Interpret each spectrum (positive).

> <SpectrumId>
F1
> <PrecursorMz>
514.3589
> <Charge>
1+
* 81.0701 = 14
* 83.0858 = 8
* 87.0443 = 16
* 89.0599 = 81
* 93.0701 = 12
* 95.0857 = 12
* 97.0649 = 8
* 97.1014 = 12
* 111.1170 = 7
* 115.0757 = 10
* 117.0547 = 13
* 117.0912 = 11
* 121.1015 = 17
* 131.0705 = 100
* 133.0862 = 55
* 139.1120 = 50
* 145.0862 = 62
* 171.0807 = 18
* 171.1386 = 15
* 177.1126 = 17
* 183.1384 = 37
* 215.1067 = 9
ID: Likely formula C24H48O10 ([M+NH4]+, ion C24H52NO10+). Estimated probability 0.99. RT 8.3 min.

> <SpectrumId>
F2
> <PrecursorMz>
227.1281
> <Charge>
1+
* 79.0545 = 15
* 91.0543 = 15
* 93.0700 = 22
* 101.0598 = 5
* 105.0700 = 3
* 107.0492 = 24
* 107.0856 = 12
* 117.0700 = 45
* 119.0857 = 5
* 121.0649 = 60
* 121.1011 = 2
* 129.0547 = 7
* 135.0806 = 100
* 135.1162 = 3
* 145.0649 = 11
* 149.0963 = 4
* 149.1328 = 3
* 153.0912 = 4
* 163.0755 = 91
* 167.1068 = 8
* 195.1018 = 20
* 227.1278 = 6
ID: Likely formula C12H18O4 ([M+H]+, ion C12H19O4+). Estimated probability 0.94. RT 8.5 min.
Structure candidates for C12H18O4 [M+H]+, most likely first: dimethyl deca-2,4-dienedioate, COC(=O)C=CC=CCCCCC(=O)OC: 0.30 | dimethyl 2-[(4E)-hepta-4,6-dienyl]propanedioate, C=CC=CCCCC(C(=O)OC)C(=O)OC: 0.03 | other: 0.67

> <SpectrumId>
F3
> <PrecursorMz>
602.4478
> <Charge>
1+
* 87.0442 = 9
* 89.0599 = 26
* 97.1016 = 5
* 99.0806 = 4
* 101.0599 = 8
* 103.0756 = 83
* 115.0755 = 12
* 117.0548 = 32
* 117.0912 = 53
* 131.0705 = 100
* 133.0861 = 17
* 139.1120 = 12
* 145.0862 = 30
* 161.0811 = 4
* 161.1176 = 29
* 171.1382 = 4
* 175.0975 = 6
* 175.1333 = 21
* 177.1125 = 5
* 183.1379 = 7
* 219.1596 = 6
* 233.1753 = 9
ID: Likely formula C29H60O11 ([M+NH4]+, ion C29H64NO11+). Estimated probability 0.95. RT 8.4 min.

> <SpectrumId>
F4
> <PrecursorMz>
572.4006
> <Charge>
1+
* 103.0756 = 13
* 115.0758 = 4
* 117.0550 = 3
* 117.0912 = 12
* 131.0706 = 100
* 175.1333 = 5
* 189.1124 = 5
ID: Likely formula C27H54O11 ([M+NH4]+, ion C27H58NO11+). Estimated probability 0.99. RT 8.5 min.
Structure candidates for C27H54O11 [M+NH4]+, most likely first: CC(O)COC(C)COC(C)COC(C)COC(C)COC(C)COC(C)COC(C)COC(C)C(=O)O (in silico): 0.21 | CC(O)COC(C)COC(C)COC(C)C(=O)OC(C)COC(C)COC(C)COC(C)COC(C)CO: 0.06 | CC(O)COC(C)COC(C)COC(C)COC(C)COC(C)COC(C)COC(C)COCCC(=O)O: 0.04 | other: 0.69

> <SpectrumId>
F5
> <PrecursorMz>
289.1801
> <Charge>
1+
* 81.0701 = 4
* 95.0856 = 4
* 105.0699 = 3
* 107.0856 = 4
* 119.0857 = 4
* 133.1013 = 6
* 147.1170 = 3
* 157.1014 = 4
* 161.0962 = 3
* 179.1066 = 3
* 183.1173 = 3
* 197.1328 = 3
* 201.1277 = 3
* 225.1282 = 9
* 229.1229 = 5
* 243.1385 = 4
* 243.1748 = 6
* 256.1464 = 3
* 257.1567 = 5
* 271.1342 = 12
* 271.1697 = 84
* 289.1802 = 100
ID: The ion is C18H25O3+. Estimated probability 0.99. RT 8.4 min.

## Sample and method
Source given for the study: environmental samples
Acquired on: Q Exactive
Sample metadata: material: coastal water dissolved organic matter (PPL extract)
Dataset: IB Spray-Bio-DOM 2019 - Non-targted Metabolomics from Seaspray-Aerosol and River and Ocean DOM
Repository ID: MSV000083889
